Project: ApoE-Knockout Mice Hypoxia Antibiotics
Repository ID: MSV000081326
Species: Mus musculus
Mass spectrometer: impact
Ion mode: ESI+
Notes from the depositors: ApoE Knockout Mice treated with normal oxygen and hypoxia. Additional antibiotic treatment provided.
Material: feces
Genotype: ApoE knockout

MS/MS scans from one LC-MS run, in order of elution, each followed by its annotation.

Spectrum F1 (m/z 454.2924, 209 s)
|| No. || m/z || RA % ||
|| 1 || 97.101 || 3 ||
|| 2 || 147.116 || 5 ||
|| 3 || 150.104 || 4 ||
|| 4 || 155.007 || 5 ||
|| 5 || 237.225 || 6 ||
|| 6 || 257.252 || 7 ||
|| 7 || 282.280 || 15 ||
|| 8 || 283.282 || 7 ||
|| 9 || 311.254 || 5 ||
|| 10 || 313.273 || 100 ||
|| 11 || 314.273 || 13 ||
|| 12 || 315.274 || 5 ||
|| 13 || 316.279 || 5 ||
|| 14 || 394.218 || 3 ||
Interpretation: [M+H]+ of LPE 16:0, C21H44NO7P (rule-based lipid annotation).
Fragment ions: 147.116: C11H15+ | 282.280: C18H36NO+ | 313.273: C19H37O3+

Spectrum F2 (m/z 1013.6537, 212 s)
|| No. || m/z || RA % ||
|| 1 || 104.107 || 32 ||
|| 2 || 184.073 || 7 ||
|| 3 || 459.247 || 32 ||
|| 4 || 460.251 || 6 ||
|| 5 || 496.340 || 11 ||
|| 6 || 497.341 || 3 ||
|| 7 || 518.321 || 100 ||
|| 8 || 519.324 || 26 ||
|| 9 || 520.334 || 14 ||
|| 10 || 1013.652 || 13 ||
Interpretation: The ion is C48H100N2NaO14P2+. Class: Glycerophospholipids. (p = 0.99).
Fragment ions: 104.107: C5H14NO+ | 1013.652: precursor

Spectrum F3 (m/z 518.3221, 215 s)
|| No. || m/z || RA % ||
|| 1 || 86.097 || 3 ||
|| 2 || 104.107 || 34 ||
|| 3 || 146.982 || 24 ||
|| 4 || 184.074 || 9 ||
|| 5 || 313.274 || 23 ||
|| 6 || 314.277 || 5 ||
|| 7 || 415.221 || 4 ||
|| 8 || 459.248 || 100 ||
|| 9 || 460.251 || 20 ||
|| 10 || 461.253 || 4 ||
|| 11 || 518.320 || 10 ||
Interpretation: Level 3: C24H50NO7P | [M+Na]+ | LPC 16:0 or isomer. Possibly an in-source product of F2.
Fragment ions: 86.097: C5H12N+ | 104.107: C5H14NO+ | 146.982: C2H5NaO4P+ | 313.274: C19H37O3+ | 415.221: C19H37NaO6P+ | 459.248: C21H41NaO7P+ | 518.320: precursor

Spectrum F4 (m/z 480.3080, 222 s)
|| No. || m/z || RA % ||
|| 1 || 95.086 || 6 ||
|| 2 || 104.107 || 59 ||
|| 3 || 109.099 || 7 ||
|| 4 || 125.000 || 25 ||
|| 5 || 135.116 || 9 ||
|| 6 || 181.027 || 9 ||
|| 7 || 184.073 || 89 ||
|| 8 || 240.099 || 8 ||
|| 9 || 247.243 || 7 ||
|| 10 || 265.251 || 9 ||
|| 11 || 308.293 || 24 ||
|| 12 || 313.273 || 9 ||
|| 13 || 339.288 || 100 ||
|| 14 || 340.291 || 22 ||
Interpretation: The ion is C23H47NO7P+. Class: Glycerophospholipids. (p = 1.00).
Fragment ions: 95.086: C7H11+ | 104.107: C5H14NO+ | 125.000: C2H6O4P+ | 184.073: C5H15NO4P+ | 240.099: C8H19NO5P+ | 247.243: C18H31+ | 265.251: C18H33O+ | 308.293: C20H38NO+ | 313.273: C19H37O3+ | 339.288: C21H39O3+

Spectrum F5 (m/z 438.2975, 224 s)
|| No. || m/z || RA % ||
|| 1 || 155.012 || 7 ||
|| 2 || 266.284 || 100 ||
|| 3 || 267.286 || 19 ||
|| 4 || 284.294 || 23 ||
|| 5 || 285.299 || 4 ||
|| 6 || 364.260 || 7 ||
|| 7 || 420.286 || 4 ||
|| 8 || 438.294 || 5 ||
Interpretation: Lipid LPE O-16:1 (C21H44NO6P, [M+H]+), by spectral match.
Fragment ions: 266.284: C18H36N+ | 284.294: C18H38NO+ | 364.260: C18H39NO4P+ | 420.286: C21H43NO5P+ | 438.294: precursor

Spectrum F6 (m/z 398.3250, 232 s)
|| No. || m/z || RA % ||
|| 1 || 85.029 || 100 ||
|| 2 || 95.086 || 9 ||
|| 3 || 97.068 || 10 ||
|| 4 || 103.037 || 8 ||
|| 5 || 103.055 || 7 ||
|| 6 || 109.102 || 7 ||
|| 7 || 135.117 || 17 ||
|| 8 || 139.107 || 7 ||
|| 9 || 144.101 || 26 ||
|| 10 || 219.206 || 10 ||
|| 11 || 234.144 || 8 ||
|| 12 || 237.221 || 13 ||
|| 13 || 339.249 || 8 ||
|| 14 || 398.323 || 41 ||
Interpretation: The ion is C23H44NO4+. (p = 0.93).
Fragment ions: 85.029: C4H5O2+ | 95.086: C7H11+ | 103.055: C8H7+ | 135.117: C10H15+ | 144.101: C7H14NO2+ | 237.221: C16H29O+ | 398.323: precursor

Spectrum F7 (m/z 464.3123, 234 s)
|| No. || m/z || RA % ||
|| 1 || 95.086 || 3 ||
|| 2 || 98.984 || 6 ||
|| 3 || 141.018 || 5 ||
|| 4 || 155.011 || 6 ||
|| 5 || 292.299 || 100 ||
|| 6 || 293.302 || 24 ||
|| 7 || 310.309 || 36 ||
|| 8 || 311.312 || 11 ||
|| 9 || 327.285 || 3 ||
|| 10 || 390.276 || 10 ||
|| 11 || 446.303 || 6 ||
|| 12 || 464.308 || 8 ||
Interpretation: Ion C23H47NO6P+, likely [M+H]+ of C23H46NO6P; structure open. (p = 0.96).
Fragment ions: 98.984: H4O4P+ | 155.011: C3H8O5P+ | 292.299: C20H38N+ | 310.309: C20H40NO+ | 390.276: C20H41NO4P+ | 446.303: C23H45NO5P+ | 464.308: precursor
Candidates for C23H46NO6P [M+H]+, with the chance of each: CCCCCC=CCC=CCCCCCCCCNCCOP(=O)(O)OCC(O)CO (in silico) (14%) | other (86%)

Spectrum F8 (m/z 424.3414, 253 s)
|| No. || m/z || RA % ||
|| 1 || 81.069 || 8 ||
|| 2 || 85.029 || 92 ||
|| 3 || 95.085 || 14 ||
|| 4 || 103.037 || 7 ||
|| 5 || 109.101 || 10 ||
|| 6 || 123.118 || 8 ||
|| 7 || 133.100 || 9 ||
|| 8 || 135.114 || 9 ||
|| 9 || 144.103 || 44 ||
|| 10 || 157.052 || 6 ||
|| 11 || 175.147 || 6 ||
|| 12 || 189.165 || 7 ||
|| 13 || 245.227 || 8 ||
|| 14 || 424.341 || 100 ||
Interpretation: [M]+ of CAR 18:2, C25H46NO4. (p = 0.92).
Fragment ions: 81.069: C6H9+ | 85.029: C4H5O2+ | 95.085: C7H11+ | 109.101: C8H13+ | 133.100: C10H13+ | 144.103: C7H14NO2+ | 175.147: C13H19+ | 245.227: C18H29+ | 424.341: precursor

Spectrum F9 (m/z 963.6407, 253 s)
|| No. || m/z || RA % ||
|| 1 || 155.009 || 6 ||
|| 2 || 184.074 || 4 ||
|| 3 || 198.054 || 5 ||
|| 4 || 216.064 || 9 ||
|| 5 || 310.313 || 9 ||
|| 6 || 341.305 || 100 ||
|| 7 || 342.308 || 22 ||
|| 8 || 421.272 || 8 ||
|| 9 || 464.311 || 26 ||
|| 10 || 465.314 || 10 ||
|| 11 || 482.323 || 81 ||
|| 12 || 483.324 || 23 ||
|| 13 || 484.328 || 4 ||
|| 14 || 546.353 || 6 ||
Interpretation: The ion is C46H97N2O14P2+. (p = 0.95).
Fragment ions: 155.009: C3H8O5P+ | 184.074: C5H15NO4P+ | 198.054: C12H8NO2+ | 216.064: C5H15NO6P+ | 341.305: C21H41O3+ | 464.311: C23H47NO6P+

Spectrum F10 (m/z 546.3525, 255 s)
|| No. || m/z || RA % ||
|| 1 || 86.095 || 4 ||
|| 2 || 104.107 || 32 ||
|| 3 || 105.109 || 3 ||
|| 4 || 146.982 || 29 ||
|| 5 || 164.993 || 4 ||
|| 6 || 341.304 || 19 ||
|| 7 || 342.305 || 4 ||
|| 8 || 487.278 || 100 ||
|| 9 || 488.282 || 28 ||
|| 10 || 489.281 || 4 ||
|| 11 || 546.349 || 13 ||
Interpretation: C26H54NO7P, seen as [M+Na]+: LPC 18:0.
Fragment ions: 104.107: C5H14NO+ | 146.982: C2H5NaO4P+ | 341.304: C21H41O3+ | 487.278: C23H45NaO7P+ | 546.349: precursor

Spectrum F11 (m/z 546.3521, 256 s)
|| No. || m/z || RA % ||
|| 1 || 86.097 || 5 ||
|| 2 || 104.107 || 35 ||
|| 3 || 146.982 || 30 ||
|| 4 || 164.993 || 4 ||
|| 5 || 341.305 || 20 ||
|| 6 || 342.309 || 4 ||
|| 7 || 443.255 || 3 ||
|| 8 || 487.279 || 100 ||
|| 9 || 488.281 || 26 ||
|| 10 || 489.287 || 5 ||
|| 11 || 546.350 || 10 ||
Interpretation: C26H54NO7P, seen as [M+Na]+: LPC 18:0.
Fragment ions: 86.097: C5H12N+ | 104.107: C5H14NO+ | 146.982: C2H5NaO4P+ | 341.305: C21H41O3+ | 487.279: C23H45NaO7P+ | 546.350: precursor

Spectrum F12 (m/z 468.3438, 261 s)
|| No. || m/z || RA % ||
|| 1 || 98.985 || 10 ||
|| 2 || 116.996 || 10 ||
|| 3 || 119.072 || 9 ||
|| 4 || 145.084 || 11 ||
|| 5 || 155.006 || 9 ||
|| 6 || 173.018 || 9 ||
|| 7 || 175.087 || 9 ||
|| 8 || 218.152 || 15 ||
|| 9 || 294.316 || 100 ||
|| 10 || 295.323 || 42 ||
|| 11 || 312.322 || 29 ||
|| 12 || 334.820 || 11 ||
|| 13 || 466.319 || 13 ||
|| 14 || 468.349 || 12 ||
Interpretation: The ion is C23H51NO6P+. (p = 0.94).
Fragment ions: 294.316: C20H40N+ | 468.349: precursor

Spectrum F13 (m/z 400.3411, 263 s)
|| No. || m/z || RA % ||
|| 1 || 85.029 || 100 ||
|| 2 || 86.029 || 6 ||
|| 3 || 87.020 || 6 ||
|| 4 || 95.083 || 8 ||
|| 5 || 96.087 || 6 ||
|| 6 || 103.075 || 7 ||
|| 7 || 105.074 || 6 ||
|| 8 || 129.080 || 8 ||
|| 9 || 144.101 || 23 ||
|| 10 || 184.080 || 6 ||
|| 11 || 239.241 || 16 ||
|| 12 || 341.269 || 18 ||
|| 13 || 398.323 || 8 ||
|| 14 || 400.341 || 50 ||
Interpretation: [M+H]+ of CAR 16:0, C23H45NO4 (rule-based lipid annotation).
Fragment ions: 85.029: C4H5O2+ | 103.075: C5H11O2+ | 144.101: C7H14NO2+ | 341.269: C20H37O4+ | 400.341: precursor

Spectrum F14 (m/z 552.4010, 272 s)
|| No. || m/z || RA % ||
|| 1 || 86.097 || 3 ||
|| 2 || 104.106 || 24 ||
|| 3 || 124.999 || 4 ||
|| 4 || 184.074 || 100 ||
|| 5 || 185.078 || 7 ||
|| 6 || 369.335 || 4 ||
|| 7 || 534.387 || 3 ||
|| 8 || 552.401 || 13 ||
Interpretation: Lipid: LPC 20:0 (C28H58NO7P, [M+H]+).
Fragment ions: 104.106: C5H14NO+ | 184.074: C5H15NO4P+ | 369.335: C23H45O3+ | 552.401: precursor

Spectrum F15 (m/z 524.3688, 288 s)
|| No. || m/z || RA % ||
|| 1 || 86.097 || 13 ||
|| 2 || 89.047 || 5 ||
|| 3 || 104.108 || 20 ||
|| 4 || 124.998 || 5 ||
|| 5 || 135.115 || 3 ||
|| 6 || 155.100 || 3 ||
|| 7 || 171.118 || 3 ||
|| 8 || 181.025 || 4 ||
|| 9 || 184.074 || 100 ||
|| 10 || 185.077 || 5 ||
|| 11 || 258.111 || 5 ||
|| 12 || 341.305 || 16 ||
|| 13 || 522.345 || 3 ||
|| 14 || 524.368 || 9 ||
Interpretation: Fragments are those of a lysophosphatidylcholine. Mass fits LPC 18:0, C26H54NO7P, as [M+H]+.
Fragment ions: 104.108: C5H14NO+ | 181.025: C5H10O5P+ | 184.074: C5H15NO4P+ | 341.305: C21H41O3+ | 524.368: precursor

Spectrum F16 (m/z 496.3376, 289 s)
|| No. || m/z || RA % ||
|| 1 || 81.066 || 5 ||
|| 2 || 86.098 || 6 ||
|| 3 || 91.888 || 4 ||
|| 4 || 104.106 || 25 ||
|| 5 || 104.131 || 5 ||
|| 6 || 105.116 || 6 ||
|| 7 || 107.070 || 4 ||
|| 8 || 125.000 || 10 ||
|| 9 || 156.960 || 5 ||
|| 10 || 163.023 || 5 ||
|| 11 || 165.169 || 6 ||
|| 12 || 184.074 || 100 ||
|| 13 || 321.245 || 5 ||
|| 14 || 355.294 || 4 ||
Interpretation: [M+H]+ of LPC 16:0, C24H50NO7P (rule-based lipid annotation).
Fragment ions: 104.106: C5H14NO+ | 107.070: C4H11O3+ | 125.000: C2H6O4P+ | 184.074: C5H15NO4P+

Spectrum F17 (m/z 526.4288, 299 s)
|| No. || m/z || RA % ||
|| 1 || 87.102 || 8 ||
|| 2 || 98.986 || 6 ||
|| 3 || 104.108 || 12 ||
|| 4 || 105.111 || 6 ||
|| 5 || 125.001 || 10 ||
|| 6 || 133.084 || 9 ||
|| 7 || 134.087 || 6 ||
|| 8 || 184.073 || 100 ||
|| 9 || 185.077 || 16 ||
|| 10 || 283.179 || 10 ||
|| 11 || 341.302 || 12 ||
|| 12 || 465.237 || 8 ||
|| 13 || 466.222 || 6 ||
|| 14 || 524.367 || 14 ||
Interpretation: No confident match or formula.

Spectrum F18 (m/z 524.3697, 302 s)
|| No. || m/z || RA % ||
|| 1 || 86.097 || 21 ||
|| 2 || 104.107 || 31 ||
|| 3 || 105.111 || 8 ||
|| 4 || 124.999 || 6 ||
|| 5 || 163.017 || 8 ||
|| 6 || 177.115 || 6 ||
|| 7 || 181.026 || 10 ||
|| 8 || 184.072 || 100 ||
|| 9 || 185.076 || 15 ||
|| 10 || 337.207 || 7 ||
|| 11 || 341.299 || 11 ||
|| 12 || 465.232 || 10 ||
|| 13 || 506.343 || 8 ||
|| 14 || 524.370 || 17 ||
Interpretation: lysophosphatidylcholine; LPC 18:0; C26H54NO7P; [M+H]+. The spectrum gives chain length, not branching or attachment site.
Fragment ions: 86.097: C5H12N+ | 104.107: C5H14NO+ | 124.999: C2H6O4P+ | 181.026: C5H10O5P+ | 184.072: C5H15NO4P+ | 524.370: precursor

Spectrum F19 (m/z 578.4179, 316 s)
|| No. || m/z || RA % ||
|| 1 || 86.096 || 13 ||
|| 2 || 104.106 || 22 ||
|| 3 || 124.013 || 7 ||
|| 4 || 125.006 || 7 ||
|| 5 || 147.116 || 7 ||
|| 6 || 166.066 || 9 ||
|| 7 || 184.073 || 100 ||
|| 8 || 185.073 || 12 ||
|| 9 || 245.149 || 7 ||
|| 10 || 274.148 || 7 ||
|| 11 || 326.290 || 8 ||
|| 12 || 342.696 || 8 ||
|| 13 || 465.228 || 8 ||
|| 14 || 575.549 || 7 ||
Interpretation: [M+H]+ of LPC 22:1, C30H60NO7P (rule-based lipid annotation).
Fragment ions: 86.096: C5H12N+ | 104.106: C5H14NO+ | 147.116: C11H15+ | 166.066: C12H8N+ | 184.073: C5H15NO4P+

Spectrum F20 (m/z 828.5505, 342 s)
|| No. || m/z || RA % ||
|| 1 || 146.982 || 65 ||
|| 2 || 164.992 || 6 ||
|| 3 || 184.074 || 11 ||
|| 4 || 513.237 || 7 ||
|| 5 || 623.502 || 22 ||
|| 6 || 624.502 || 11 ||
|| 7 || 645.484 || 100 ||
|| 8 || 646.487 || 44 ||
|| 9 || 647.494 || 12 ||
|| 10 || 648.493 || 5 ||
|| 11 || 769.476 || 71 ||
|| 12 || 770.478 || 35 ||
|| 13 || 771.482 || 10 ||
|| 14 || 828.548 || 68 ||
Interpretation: The ion is C46H80NNaO8P+. (p = 0.98).
Fragment ions: 146.982: C2H5NaO4P+ | 164.992: C2H7NaO5P+ | 513.237: C27H39NaO6P+ | 769.476: C43H71NaO8P+ | 828.548: precursor

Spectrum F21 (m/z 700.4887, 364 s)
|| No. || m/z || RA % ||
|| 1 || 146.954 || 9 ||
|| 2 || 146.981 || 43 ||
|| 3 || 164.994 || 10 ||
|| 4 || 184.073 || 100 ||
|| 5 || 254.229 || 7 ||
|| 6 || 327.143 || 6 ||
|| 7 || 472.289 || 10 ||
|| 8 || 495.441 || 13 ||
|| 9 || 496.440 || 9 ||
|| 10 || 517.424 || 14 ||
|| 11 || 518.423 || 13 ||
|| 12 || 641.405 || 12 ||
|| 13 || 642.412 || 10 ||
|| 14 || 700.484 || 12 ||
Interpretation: The ion is C36H72NNaO8P+. (p = 1.00).
Fragment ions: 146.981: C2H5NaO4P+ | 495.441: C31H59O4+ | 642.412: C32H62NNaO8P+ | 700.484: precursor

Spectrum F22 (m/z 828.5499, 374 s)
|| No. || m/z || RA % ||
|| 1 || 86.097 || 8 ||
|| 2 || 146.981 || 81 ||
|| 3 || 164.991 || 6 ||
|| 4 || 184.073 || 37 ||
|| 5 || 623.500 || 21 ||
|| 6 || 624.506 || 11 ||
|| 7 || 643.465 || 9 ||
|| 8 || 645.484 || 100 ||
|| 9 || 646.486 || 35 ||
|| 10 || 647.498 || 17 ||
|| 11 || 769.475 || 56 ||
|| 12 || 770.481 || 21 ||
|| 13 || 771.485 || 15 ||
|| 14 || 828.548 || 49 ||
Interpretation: The ion is C46H80NNaO8P+. (p = 0.98).
Fragment ions: 86.097: C5H12N+ | 146.981: C2H5NaO4P+ | 164.991: C2H7NaO5P+ | 624.506: C35H72NNaO4P+ | 769.475: C43H71NaO8P+ | 828.548: precursor

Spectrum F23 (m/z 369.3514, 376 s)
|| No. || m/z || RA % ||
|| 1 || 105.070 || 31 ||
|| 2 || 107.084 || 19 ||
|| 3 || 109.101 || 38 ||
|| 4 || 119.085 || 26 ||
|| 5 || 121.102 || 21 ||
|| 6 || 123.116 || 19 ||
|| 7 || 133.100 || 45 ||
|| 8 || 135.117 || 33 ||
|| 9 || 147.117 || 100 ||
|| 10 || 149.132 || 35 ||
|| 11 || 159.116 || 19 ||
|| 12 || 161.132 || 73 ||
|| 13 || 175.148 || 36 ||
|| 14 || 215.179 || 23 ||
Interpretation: The ion is C27H45+. (p = 1.00).
Fragment ions: 105.070: C8H9+ | 109.101: C8H13+ | 119.085: C9H11+ | 121.102: C9H13+ | 123.116: C9H15+ | 133.100: C10H13+ | 135.117: C10H15+ | 147.117: C11H15+ | 149.132: C11H17+ | 159.116: C12H15+ | 161.132: C12H17+ | 175.148: C13H19+ | 215.179: C16H23+

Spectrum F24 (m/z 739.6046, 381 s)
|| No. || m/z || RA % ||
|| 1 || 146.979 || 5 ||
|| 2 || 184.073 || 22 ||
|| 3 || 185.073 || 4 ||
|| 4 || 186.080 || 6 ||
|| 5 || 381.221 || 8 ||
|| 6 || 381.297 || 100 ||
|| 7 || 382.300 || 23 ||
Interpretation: The ion is C42H84NaO8+. (p = 0.96).
Fragment ions: 184.073: C9H12O4+• | 381.297: C21H42NaO4+

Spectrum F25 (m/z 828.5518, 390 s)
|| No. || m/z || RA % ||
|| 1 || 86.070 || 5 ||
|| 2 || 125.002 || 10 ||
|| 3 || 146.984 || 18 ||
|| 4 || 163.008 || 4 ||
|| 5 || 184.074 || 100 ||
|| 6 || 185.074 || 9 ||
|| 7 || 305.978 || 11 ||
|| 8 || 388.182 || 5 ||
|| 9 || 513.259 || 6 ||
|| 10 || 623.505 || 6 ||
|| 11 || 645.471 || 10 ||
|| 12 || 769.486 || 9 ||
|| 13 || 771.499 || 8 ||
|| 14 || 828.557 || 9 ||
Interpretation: [M+H]+ of PC 40:9, C48H78NO8P. (p = 0.91).
Fragment ions: 146.984: C4H4O4P+ | 184.074: C5H15NO4P+ | 513.259: C26H42O8P+ | 828.557: precursor

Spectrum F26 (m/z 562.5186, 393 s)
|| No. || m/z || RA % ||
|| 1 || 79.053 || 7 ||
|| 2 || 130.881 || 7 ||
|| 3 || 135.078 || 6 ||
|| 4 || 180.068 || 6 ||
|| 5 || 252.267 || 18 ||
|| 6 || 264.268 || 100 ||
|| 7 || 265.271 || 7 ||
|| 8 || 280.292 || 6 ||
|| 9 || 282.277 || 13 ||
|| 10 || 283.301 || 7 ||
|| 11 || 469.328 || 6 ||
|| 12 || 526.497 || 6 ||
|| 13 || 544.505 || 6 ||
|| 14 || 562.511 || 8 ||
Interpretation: Lipid: Cer 18:1;O2/18:2 (C36H67NO3, [M+H]+).
Fragment ions: 252.267: C17H34N+ | 264.268: C18H34N+ | 282.277: C18H36NO+ | 526.497: C36H64NO+ | 544.505: C36H66NO2+

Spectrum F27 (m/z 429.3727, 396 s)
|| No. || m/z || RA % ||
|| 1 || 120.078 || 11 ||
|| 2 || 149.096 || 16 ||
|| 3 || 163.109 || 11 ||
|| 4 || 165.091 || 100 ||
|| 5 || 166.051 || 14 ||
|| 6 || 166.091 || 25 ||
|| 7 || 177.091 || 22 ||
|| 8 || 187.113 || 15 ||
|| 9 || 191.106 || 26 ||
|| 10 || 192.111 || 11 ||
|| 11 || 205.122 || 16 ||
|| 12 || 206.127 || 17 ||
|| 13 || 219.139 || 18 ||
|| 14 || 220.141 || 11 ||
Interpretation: The ion is C29H49O2+. (p = 0.98).
Fragment ions: 149.096: C10H13O+ | 165.091: C10H13O2+ | 177.091: C11H13O2+ | 191.106: C12H15O2+ | 205.122: C13H17O2+

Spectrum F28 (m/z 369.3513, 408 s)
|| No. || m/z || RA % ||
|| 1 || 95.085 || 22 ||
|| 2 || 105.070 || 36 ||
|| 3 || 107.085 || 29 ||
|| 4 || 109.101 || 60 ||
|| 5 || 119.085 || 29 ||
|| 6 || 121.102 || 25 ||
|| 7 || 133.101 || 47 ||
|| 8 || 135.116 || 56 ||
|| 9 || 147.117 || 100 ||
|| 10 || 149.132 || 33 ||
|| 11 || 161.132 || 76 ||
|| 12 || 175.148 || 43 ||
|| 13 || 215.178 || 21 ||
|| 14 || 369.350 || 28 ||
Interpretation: The ion is C27H45+. (p = 1.00).
Fragment ions: 95.085: C7H11+ | 105.070: C8H9+ | 107.085: C8H11+ | 109.101: C8H13+ | 119.085: C9H11+ | 121.102: C9H13+ | 133.101: C10H13+ | 135.116: C10H15+ | 147.117: C11H15+ | 149.132: C11H17+ | 161.132: C12H17+ | 175.148: C13H19+ | 215.178: C16H23+ | 369.350: precursor

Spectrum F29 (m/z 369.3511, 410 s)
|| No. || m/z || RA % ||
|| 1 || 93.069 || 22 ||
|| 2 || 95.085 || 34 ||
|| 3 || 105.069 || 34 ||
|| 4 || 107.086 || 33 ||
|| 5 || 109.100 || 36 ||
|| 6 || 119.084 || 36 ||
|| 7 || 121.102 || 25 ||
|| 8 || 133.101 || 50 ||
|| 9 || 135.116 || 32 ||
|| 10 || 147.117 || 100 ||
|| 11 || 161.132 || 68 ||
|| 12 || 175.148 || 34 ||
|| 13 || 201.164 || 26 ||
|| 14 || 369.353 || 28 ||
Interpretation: The ion is C27H45+. Class: Steroids and steroid derivatives. (p = 1.00).
Fragment ions: 93.069: C7H9+ | 95.085: C7H11+ | 105.069: C8H9+ | 107.086: C8H11+ | 133.101: C10H13+ | 147.117: C11H15+ | 161.132: C12H17+ | 175.148: C13H19+ | 201.164: C15H21+ | 369.353: precursor

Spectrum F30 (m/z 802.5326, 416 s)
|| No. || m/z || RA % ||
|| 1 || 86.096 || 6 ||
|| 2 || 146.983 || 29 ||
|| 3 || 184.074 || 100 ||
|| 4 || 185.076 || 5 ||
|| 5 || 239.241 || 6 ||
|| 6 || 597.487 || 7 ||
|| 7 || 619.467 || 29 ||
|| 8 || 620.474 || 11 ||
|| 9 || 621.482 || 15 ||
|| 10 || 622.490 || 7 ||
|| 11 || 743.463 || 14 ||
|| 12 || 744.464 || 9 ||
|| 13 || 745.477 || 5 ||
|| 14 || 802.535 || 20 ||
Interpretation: The ion is C44H78NNaO8P+. (p = 0.92).
Fragment ions: 86.096: C5H12N+ | 620.474: C35H68NNaO4P+ | 622.490: C35H70NNaO4P+ | 743.463: C41H69NaO8P+ | 745.477: C41H71NaO8P+ | 802.535: precursor
